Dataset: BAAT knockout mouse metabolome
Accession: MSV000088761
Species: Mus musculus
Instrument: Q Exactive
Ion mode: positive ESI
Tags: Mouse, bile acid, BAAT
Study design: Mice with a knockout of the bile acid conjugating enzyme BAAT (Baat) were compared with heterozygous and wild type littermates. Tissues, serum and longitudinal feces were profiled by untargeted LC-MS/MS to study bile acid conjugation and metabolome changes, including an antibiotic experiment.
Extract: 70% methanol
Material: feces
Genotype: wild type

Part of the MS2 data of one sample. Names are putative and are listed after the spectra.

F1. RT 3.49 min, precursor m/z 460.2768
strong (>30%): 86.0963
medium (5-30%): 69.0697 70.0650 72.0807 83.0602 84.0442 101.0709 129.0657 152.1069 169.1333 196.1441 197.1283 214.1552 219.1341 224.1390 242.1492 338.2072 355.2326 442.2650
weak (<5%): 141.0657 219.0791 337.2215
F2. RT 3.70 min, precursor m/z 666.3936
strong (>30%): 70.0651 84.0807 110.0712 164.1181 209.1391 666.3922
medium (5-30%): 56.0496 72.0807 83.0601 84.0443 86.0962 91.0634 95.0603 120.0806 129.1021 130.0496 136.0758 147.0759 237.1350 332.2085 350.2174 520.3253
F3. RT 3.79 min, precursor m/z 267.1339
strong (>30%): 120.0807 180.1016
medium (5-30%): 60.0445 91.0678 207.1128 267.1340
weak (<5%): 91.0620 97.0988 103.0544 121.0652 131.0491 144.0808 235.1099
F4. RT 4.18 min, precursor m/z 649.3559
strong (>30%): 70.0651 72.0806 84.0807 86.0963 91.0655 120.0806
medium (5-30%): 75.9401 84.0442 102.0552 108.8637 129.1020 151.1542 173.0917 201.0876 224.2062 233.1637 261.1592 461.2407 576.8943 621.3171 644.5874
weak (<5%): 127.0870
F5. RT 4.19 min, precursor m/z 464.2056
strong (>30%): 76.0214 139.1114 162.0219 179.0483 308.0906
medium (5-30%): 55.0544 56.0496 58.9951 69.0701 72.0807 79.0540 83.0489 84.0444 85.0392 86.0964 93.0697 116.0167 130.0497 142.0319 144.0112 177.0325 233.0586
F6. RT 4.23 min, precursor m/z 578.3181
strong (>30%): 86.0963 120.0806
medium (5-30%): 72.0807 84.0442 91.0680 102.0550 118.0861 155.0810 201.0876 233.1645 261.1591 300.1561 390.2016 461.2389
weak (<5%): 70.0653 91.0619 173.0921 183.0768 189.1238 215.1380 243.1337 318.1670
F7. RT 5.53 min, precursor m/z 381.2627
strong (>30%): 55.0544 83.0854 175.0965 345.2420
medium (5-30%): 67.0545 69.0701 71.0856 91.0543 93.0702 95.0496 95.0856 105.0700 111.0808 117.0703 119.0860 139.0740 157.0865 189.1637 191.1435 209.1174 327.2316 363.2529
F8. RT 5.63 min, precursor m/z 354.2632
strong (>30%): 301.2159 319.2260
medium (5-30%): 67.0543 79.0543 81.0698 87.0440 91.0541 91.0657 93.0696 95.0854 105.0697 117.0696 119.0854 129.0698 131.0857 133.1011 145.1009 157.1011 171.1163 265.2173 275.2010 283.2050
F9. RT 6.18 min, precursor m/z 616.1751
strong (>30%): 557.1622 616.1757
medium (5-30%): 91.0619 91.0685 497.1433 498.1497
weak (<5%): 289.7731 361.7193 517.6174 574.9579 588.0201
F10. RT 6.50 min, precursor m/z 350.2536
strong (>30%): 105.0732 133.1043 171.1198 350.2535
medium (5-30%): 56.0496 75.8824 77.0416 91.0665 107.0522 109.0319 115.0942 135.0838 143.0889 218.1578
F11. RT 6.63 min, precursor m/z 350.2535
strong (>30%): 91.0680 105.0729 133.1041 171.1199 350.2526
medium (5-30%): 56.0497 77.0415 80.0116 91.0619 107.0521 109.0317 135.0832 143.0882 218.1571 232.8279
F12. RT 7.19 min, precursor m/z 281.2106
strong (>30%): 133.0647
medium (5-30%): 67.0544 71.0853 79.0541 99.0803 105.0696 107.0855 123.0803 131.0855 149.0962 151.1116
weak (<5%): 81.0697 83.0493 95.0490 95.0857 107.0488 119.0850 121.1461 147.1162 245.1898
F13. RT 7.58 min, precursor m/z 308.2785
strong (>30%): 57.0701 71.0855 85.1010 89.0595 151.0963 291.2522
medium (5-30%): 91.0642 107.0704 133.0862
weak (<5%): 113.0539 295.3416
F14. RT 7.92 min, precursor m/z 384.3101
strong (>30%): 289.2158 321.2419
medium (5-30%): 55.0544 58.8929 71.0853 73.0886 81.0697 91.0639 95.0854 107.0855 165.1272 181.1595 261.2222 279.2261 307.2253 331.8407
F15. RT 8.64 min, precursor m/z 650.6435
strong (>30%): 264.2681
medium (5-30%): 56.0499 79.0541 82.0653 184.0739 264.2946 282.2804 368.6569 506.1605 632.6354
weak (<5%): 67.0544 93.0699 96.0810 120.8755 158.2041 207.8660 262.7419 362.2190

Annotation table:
F1 (460.2768): C20H38N5O7+; most likely C20H37N5O7 as [M+H]+. No structure assigned.
Peak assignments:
- 442.2650: C20H36N5O6+ (loss of H2O)
- 355.2326: C17H31N4O4+
- 338.2072: C17H28N3O4+
- 337.2215: C16H33O7+
- 242.1492: C11H20N3O3+
- 224.1390: C11H18N3O2+
- 219.1341: C9H19N2O4+
- 214.1552: C10H20N3O2+
- 197.1283: C10H17N2O2+
- 196.1441: C10H18N3O+
- 169.1333: C9H17N2O+
- 152.1069: C9H14NO+
- 141.0657: C6H9N2O2+
- 129.0657: C5H9N2O2+
- 101.0709: C4H9N2O+
- 86.0963: C5H12N+
- 84.0442: C4H6NO+
- 83.0602: C4H7N2+
- 72.0807: C4H10N+
- 70.0650: C4H8N+
- 69.0697: C5H9+
F2 (666.3936): C30H52N9O8+; most likely C30H51N9O8 as [M+H]+. No structure assigned.
Peak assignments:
- 666.3922: C30H52N9O8+ (precursor)
- 332.2085: C17H26N5O2+
- 237.1350: C11H17N4O2+
- 164.1181: C9H14N3+
- 147.0759: C5H11N2O3+
- 136.0758: C8H10NO+
- 130.0496: C5H8NO3+
- 129.1021: C6H13N2O+
- 120.0806: C8H10N+
- 110.0712: C5H8N3+
- 95.0603: C5H7N2+
- 86.0962: C5H12N+
- 84.0807: C5H10N+
- 84.0443: C4H6NO+
- 83.0601: C4H7N2+
- 72.0807: C4H10N+
- 70.0651: C4H8N+
- 56.0496: C3H6N+
F3 (267.1339): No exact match. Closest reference: 3-hydroxypentanoyl phenylalanine, CCC(O)CC(=O)NC(Cc1ccccc1)C(=O)O ([M+H]+ 266.1387), shifted by +0.9952 (+N -CH). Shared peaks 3, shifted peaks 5. Ion C13H19N2O4+, neutral C13H18N2O4. Treat the relationship as a lead only.
Peak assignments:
- 267.1340: C13H19N2O4+ (precursor)
- 207.1128: C11H15N2O2+ (loss of C2H4O2)
- 180.1016: C10H14NO2+ (loss of C3H5NO2)
- 131.0491: C9H7O+
- 121.0652: C8H9O+
- 120.0807: C8H10N+
- 103.0544: C8H7+
- 60.0445: C2H6NO+
F4 (649.3559): C31H49N6O9+; most likely C31H48N6O9 as [M+H]+. No structure assigned.
Ranked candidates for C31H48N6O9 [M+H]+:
- CC(C)CC(NC(=O)C(N)Cc1ccccc1)C(=O)NC(CCC(=O)O)C(=O)NC(C)C(=O)NC(C(=O)NC(C)C(=O)O)C(C)C (in silico) 0.11
- something else 0.89
Peak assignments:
- 461.2407: C25H35NO7+•
- 261.1592: C15H21N2O2+
- 233.1637: C14H21N2O+
- 173.0917: C7H13N2O3+
- 129.1020: C6H13N2O+
- 127.0870: C6H11N2O+
- 120.0806: C8H10N+
- 102.0552: C4H8NO2+
- 86.0963: C5H12N+
- 84.0807: C5H10N+
- 84.0442: C4H6NO+
- 72.0806: C4H10N+
- 70.0651: C4H8N+
F5 (464.2056): [M+H]+ of C19H33N3O8S. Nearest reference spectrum 4-hydroxynonenal glutathione, CCCCCC(O)C(CC=O)SCC(NC(=O)CCC(N)C(=O)O)C(=O)NCC(=O)O; the fit is partial, so an isomer is as likely.
Peak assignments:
- 308.0906: C10H18N3O6S+
- 162.0219: C5H8NO3S+
- 139.1114: C9H15O+
- 130.0497: C5H8NO3+
- 116.0167: C4H6NOS+
- 86.0964: C5H12N+
- 84.0444: C4H6NO+
- 83.0489: C5H7O+
- 76.0214: C2H6NS+
F6 (578.3181): C28H44N5O8+; most likely C28H43N5O8 as [M+H]+. No structure assigned.
Ranked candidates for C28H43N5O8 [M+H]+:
- CC(C)CC(NC(=O)C(N)Cc1ccccc1)C(=O)NC(CCC(=O)O)C(=O)NC(C)C(=O)NC(C(=O)O)C(C)C (in silico) 0.16
- something else 0.84
Peak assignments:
- 461.2389: C23H33N4O6+
- 390.2016: C20H28N3O5+
- 261.1591: C15H21N2O2+
- 233.1645: C14H21N2O+
- 201.0876: C8H13N2O4+
- 155.0810: C7H11N2O2+
- 120.0806: C8H10N+
- 118.0861: C5H12NO2+
- 102.0550: C4H8NO2+
- 86.0963: C5H12N+
- 84.0442: C4H6NO+
- 72.0807: C4H10N+
- 70.0653: C4H8N+
F7 (381.2627): The ion is C22H37O5+.
Peak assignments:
- 363.2529: C22H35O4+ (loss of H2O)
- 345.2420: C22H33O3+ (loss of 2 H2O)
- 327.2316: C22H31O2+ (loss of 3 H2O)
- 209.1174: C12H17O3+
- 191.1435: C13H19O+
- 189.1637: C14H21+
- 175.0965: C8H15O4+
- 157.0865: C8H13O3+
- 119.0860: C9H11+
- 117.0703: C9H9+
- 111.0808: C7H11O+
- 105.0700: C8H9+
- 95.0856: C7H11+
- 95.0496: C6H7O+
- 93.0702: C7H9+
- 91.0543: C7H7+
- 83.0854: C6H11+
- 71.0856: C5H11+
- 69.0701: C5H9+
- 67.0545: C5H7+
- 55.0544: C4H7+
F8 (354.2632): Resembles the [M+NH4]+ spectrum of dinoprost (CCCCCC(O)C=CC1C(O)CC(O)C1CC=CCCCC(=O)O, m/z 372.2744); the precursor differs by -H2O. 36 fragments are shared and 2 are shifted. That gives C20H36NO4+. The link is tentative.
Peak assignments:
- 319.2260: C20H31O3+ (loss of H2O + NH3)
- 301.2159: C20H29O2+ (loss of 2 H2O + NH3)
- 283.2050: C20H27O+ (loss of H9NO3)
- 275.2010: C18H27O2+ (loss of C2H9NO2)
- 171.1163: C13H15+
- 157.1011: C12H13+
- 145.1009: C11H13+
- 133.1011: C10H13+
- 131.0857: C10H11+
- 129.0698: C10H9+
- 119.0854: C9H11+
- 117.0696: C9H9+
- 105.0697: C8H9+
- 95.0854: C7H11+
- 93.0696: C7H9+
- 91.0541: C7H7+
- 81.0698: C6H9+
- 79.0543: C6H7+
- 67.0543: C5H7+
F9 (616.1751): No annotation.
F10 (350.2536): No annotation.
F11 (350.2535): No annotation.
F12 (281.2106): The ion is C17H29O3+.
Peak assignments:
- 245.1898: C17H25O+ (loss of 2 H2O)
- 151.1116: C10H15O+
- 149.0962: C10H13O+
- 147.1162: C11H15+
- 133.0647: C9H9O+
- 131.0855: C10H11+
- 123.0803: C8H11O+
- 119.0850: C9H11+
- 107.0855: C8H11+
- 105.0696: C8H9+
- 99.0803: C6H11O+
- 95.0857: C7H11+
- 95.0490: C6H7O+
- 81.0697: C6H9+
- 79.0541: C6H7+
- 71.0853: C5H11+
- 67.0544: C5H7+
F13 (308.2785): C16H38NO4+; most likely C16H34O4 as [M+NH4]+. No structure assigned.
Ranked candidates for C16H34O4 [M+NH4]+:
- 2-[2-(2-decoxyethoxy)ethoxy]ethanol, CCCCCCCCCCOCCOCCOCCO 0.49
- 2-[2-[2-(8-methylnonoxy)ethoxy]ethoxy]ethanol, CC(C)CCCCCCCOCCOCCOCCO 0.14
- 2-[2-[2-(3-methylnonoxy)ethoxy]ethoxy]ethanol, CCCCCCC(C)CCOCCOCCOCCO 0.06
- 2-[2-[2-(7-methylnonoxy)ethoxy]ethoxy]ethanol, CCC(C)CCCCCCOCCOCCOCCO 0.04
- something else 0.27
Peak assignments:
- 291.2522: C16H35O4+ (loss of NH3)
- 151.0963: C6H15O4+
- 107.0704: C4H11O3+
- 85.1010: C6H13+
- 71.0855: C5H11+
- 57.0701: C4H9+
F14 (384.3101): The ion is C22H42NO4+.
Peak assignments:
- 321.2419: C20H33O3+ (loss of C2H9NO)
- 307.2253: C19H31O3+ (loss of C3H11NO)
- 289.2158: C19H29O2+ (loss of C3H13NO2)
- 165.1272: C11H17O+
- 107.0855: C8H11+
- 95.0854: C7H11+
- 81.0697: C6H9+
- 71.0853: C5H11+
- 55.0544: C4H7+
F15 (650.6435): Head-group and chain ions give ceramide: Cer 18:1;O2/24:0, C42H83NO3, [M+H]+. Double-bond positions are not determined.
Peak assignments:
- 632.6354: C42H82NO2+ (loss of H2O)
- 264.2681: C18H34N+
- 96.0810: C6H10N+
- 82.0653: C5H8N+
- 79.0541: C6H7+
- 67.0544: C5H7+
- 56.0499: C3H6N+
